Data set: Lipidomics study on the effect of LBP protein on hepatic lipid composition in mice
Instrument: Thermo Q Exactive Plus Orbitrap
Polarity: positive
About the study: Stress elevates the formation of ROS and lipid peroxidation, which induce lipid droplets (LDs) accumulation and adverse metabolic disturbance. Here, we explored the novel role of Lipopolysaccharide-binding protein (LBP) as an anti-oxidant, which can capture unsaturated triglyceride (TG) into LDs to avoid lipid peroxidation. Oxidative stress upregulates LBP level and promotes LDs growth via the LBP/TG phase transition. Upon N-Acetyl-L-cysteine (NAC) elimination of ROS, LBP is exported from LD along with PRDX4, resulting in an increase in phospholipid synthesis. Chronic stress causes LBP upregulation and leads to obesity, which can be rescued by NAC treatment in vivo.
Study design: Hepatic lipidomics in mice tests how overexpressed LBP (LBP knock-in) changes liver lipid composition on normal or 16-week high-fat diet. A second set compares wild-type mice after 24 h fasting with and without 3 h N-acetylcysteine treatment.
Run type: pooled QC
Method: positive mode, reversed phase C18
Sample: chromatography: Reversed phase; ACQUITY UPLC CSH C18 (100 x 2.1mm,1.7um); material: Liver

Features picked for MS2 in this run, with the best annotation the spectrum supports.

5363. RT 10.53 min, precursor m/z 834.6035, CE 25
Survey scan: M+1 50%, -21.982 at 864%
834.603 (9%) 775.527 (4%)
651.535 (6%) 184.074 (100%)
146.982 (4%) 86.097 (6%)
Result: Lipid PC 40:6 (C48H84NO8P, [M+H]+); chains and positions are not fixed.
Assigned peaks: 86.097 C5H12N+ | 184.074 C5H15NO4P+ | 834.603 C48H85NO8P+ precursor

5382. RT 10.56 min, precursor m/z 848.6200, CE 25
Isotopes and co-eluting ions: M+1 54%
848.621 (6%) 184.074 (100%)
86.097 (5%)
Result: Ion C49H87NO8P+, likely [M+H]+ of C49H86NO8P; structure open.
Assigned peaks: 86.097 C5H12N+ | 184.074 C5H15NO4P+ | 848.621 C49H87NO8P+ precursor

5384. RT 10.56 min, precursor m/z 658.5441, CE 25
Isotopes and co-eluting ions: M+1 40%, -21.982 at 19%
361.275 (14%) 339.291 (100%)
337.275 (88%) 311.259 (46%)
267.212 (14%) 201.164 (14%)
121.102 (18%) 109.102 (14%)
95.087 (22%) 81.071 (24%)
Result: [M+NH4]+ of DG 38:6, C41H68O5 (rule-based lipid annotation).
Assigned peaks: 81.071 C6H9+ | 95.087 C7H11+ | 109.102 C8H13+ | 267.212 C20H27+

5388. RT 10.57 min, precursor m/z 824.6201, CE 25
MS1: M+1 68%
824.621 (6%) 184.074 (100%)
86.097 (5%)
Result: Ion C47H87NO8P+, likely [M+H]+ of C47H86NO8P; structure open. Likely class: Glycerophospholipids.
Assigned peaks: 86.097 C5H12N+ | 184.074 C5H15NO4P+ | 824.621 C47H87NO8P+ precursor

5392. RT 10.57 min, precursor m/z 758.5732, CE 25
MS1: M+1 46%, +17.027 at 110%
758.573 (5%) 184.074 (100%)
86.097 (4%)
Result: Lipid PC 34:2 (C42H80NO8P, [M+H]+); chains and positions are not fixed.
Assigned peaks: 184.074 C5H15NO4P+ | 758.573 C42H81NO8P+ precursor

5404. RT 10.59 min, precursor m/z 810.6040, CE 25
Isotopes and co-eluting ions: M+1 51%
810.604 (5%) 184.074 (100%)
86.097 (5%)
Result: Ion C46H85NO8P+, likely [M+H]+ of C46H84NO8P; structure open. Likely class: Glycerophospholipids.
Assigned peaks: 86.097 C5H12N+ | 184.074 C5H15NO4P+ | 810.604 C46H85NO8P+ precursor

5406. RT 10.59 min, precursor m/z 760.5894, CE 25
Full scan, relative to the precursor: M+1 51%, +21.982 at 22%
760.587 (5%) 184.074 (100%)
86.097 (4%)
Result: Ion C42H83NO8P+, likely [M+H]+ of C42H82NO8P; structure open.
Assigned peaks: 184.074 C5H15NO4P+ | 760.587 C42H83NO8P+ precursor

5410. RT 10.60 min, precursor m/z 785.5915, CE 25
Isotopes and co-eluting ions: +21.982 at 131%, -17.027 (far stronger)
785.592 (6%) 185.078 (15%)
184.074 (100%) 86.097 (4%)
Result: No annotation.

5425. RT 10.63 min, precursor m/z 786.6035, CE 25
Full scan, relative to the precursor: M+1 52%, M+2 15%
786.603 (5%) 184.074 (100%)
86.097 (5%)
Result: Composition C44H85NO8P+; not identified further.
Assigned peaks: 86.097 C5H12N+ | 184.074 C5H15NO4P+ | 786.603 C44H85NO8P+ precursor

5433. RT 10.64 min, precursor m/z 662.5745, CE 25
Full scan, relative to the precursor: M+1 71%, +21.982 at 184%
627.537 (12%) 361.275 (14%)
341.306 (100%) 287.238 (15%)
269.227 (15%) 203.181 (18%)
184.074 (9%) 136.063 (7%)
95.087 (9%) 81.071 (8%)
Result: Level 3: DG 18:0_20:4 | C41H72O5 | [M+NH4]+.
Assigned peaks: 81.071 C6H9+ | 95.087 C7H11+ | 203.181 C15H23+ | 287.238 C20H31O+ | 361.275 C23H37O3+

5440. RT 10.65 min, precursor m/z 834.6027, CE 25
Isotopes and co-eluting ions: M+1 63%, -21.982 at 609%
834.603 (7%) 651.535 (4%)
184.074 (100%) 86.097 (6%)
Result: Lipid PC 40:6 (C48H84NO8P, [M+H]+); chains and positions are not fixed.
Assigned peaks: 86.097 C5H12N+ | 184.074 C5H15NO4P+ | 834.603 C48H85NO8P+ precursor

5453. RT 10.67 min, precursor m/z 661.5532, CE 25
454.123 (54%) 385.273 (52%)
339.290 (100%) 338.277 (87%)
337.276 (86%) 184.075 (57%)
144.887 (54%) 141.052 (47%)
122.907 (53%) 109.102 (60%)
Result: Unknown.

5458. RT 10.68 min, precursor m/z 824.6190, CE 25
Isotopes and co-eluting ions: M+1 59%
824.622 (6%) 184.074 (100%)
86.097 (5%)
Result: Ion C47H87NO8P+, likely [M+H]+ of C47H86NO8P; structure open. Likely class: Glycerophospholipids.
Assigned peaks: 86.097 C5H12N+ | 184.074 C5H15NO4P+ | 824.622 C47H87NO8P+ precursor

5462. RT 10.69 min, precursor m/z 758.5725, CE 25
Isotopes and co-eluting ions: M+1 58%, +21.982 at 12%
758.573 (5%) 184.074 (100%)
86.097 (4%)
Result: Lipid PC 34:2 (C42H80NO8P, [M+H]+); chains and positions are not fixed.
Assigned peaks: 184.074 C5H15NO4P+ | 758.573 C42H81NO8P+ precursor

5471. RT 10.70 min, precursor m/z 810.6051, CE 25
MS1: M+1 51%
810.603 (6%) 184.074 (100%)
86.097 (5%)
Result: Ion C46H85NO8P+, likely [M+H]+ of C46H84NO8P; structure open. Likely class: Glycerophospholipids.
Assigned peaks: 86.097 C5H12N+ | 184.074 C5H15NO4P+ | 810.603 C46H85NO8P+ precursor

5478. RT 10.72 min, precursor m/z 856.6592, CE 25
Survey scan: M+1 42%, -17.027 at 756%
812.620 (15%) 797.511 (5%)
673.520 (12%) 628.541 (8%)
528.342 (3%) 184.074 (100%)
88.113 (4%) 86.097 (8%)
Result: No confident match or formula.

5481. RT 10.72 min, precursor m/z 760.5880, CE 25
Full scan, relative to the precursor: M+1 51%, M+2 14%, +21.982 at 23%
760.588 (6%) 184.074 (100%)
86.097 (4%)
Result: Ion C42H83NO8P+, likely [M+H]+ of C42H82NO8P; structure open. Likely class: Glycerophospholipids.
Assigned peaks: 86.097 C5H12N+ | 184.074 C5H15NO4P+ | 760.588 C42H83NO8P+ precursor

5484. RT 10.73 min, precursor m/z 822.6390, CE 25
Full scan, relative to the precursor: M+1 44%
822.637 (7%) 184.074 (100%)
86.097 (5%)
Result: Ion C48H89NO7P+, likely [M+H]+ of C48H88NO7P; structure open. Likely class: Glycerophospholipids.
Assigned peaks: 86.097 C5H12N+ | 184.074 C5H15NO4P+ | 822.637 C48H89NO7P+ precursor

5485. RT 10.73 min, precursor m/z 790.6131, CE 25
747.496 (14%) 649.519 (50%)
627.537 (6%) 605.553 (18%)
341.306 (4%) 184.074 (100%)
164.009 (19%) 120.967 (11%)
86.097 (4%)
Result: Composition C45H86NNaO6P+; not identified further. Another ion of the same compound would help confirm this.
Assigned peaks: 86.097 C5H12N+ | 164.009 C2H8NNaO4P+

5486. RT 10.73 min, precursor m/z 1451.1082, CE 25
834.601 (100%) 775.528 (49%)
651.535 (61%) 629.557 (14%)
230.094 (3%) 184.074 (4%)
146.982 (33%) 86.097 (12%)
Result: Unknown.

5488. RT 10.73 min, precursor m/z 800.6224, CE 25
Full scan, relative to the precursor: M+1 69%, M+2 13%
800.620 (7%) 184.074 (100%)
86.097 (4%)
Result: Ion C45H87NO8P+, likely [M+H]+ of C45H86NO8P; structure open.
Assigned peaks: 86.097 C5H12N+ | 184.074 C5H15NO4P+ | 800.620 C45H87NO8P+ precursor

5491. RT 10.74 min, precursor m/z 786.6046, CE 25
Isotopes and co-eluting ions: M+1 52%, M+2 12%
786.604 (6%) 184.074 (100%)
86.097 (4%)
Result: Composition C44H85NO8P+; not identified further. Likely class: Glycerophospholipids.
Assigned peaks: 86.097 C5H12N+ | 184.074 C5H15NO4P+ | 786.604 C44H85NO8P+ precursor

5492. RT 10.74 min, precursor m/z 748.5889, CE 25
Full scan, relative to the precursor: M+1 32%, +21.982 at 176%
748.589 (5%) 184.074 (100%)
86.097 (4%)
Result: [M+H]+ of PC 33:0, C41H82NO8P (rule-based lipid annotation). Only the total of carbons and double bonds is known.
Assigned peaks: 86.097 C5H12N+ | 184.074 C5H15NO4P+ | 748.589 C41H83NO8P+ precursor

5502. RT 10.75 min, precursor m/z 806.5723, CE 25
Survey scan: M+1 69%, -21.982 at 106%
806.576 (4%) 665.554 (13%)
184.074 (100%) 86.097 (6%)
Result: Composition C46H81NO8P+; not identified further. Likely class: Glycerophospholipids.
Assigned peaks: 86.097 C5H12N+ | 184.074 C5H15NO4P+ | 806.576 C46H81NO8P+ precursor

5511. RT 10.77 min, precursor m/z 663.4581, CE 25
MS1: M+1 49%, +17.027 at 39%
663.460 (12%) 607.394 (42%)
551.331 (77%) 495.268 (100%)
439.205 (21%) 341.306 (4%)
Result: Neutral formula C42H63O4P ([M+H]+); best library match Tris(2,4-di-tert-butylphenyl)phosphate, SMILES CC(C)(C)c1ccc(OP(=O)(Oc2ccc(C(C)(C)C)cc2C(C)(C)C)Oc2ccc(C(C)(C)C)cc2C(C)(C)C)c(C(C)(C)C)c1. Belongs to Organic acids and derivatives / Organic phosphoric acids and derivatives.
Assigned peaks: 495.268 C30H40O4P+ | 607.394 C38H56O4P+ loss of C4H8 | 663.460 C42H64O4P+ precursor

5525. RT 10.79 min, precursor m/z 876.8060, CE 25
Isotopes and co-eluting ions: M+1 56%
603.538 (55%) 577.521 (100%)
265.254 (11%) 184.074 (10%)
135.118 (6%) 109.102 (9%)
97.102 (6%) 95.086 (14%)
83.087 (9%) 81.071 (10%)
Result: [M+NH4]+ of TG 52:2, C55H102O6 (rule-based lipid annotation).
Assigned peaks: 81.071 C6H9+ | 83.087 C6H11+ | 95.086 C7H11+ | 97.102 C7H13+ | 109.102 C8H13+ | 135.118 C10H15+ | 265.254 C18H33O+ | 603.538 C39H71O4+

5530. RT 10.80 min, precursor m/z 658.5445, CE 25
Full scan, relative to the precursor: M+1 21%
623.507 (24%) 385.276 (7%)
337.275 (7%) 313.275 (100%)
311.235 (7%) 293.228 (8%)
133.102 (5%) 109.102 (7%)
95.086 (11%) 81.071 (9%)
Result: Level 3: DG 16:0_22:6 | C41H68O5 | [M+NH4]+.
Assigned peaks: 81.071 C6H9+ | 95.086 C7H11+ | 109.102 C8H13+ | 133.102 C10H13+ | 293.228 C22H29+ | 337.275 C21H37O3+ | 385.276 C25H37O3+ | 623.507 C41H67O4+ loss of H2O + NH3

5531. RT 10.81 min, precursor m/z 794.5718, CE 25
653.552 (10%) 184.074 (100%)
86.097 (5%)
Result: Composition C45H81NO8P+; not identified further.
Assigned peaks: 86.097 C5H12N+ | 184.074 C5H15NO4P+

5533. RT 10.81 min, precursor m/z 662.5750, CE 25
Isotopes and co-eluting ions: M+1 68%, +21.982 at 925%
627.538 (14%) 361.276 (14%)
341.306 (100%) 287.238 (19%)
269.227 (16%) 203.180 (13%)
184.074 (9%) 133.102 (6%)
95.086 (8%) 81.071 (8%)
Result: [M+NH4]+ of DG 18:0_20:4, C41H72O5 (rule-based lipid annotation).
Assigned peaks: 81.071 C6H9+ | 95.086 C7H11+ | 133.102 C10H13+ | 203.180 C15H23+ | 287.238 C20H31O+ | 341.306 C21H41O3+ | 361.276 C23H37O3+ | 627.538 C41H71O4+ loss of H2O + NH3

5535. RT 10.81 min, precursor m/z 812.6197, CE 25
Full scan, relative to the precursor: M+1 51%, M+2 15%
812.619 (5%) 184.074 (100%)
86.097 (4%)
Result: Lipid PC 38:3 (C46H86NO8P, [M+H]+); chains and positions are not fixed.
Assigned peaks: 86.097 C5H12N+ | 184.074 C5H15NO4P+ | 812.619 C46H87NO8P+ precursor

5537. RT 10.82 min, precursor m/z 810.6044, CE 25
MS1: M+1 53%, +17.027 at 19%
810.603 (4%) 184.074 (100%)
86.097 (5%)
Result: Ion C46H85NO8P+, likely [M+H]+ of C46H84NO8P; structure open. Likely class: Glycerophospholipids.
Assigned peaks: 86.097 C5H12N+ | 184.074 C5H15NO4P+ | 810.603 C46H85NO8P+ precursor

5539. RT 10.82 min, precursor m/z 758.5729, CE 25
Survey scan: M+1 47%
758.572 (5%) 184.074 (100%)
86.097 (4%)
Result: Lipid PC 34:2 (C42H80NO8P, [M+H]+); chains and positions are not fixed.
Assigned peaks: 184.074 C5H15NO4P+ | 758.572 C42H81NO8P+ precursor

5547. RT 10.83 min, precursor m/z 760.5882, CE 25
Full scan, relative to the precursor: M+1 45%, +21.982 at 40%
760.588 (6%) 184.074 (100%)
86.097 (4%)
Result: Ion C42H83NO8P+, likely [M+H]+ of C42H82NO8P; structure open. Likely class: Glycerophospholipids.
Assigned peaks: 184.074 C5H15NO4P+ | 760.588 C42H83NO8P+ precursor

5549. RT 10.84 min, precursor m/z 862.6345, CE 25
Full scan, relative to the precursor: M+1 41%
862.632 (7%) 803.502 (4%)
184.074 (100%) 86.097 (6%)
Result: Level 3: PC 42:6 | C50H88NO8P | [M+H]+.
Assigned peaks: 86.097 C5H12N+ | 184.074 C5H15NO4P+ | 862.632 C50H89NO8P+ precursor

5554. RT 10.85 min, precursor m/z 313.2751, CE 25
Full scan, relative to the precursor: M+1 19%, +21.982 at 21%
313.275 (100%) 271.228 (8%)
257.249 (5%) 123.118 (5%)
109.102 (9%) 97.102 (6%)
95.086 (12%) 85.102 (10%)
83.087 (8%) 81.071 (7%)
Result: Composition C19H37O3+; not identified further. Possibly formed in the source.
Assigned peaks: 81.071 C6H9+ | 83.087 C6H11+ | 85.102 C6H13+ | 95.086 C7H11+ | 97.102 C7H13+ | 109.102 C8H13+ | 123.118 C9H15+ | 271.228 C16H31O3+ loss of C3H6 | 313.275 C19H37O3+ precursor

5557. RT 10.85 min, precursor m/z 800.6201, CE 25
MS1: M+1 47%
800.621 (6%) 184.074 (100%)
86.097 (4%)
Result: Ion C45H87NO8P+, likely [M+H]+ of C45H86NO8P; structure open. Likely class: Glycerophospholipids.
Assigned peaks: 86.097 C5H12N+ | 184.074 C5H15NO4P+ | 800.621 C45H87NO8P+ precursor

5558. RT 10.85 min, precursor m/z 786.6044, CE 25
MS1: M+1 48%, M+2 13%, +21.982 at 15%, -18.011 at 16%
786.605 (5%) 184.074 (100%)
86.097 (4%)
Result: Composition C44H85NO8P+; not identified further. Likely class: Glycerophospholipids.
Assigned peaks: 86.097 C5H12N+ | 184.074 C5H15NO4P+ | 786.605 C44H85NO8P+ precursor

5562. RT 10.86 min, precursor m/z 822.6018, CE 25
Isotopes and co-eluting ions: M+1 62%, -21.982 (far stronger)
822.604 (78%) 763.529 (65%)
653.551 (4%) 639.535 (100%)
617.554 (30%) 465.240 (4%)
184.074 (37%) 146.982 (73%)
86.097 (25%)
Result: Best ion formula, uncertain: C45H86NNaO8P+.
Assigned peaks: 86.097 C5H12N+ | 146.982 C2H5NaO4P+ | 465.240 C23H39NaO6P+ | 763.529 C42H77NaO8P+ loss of C3H9N | 822.604 C45H86NNaO8P+ precursor
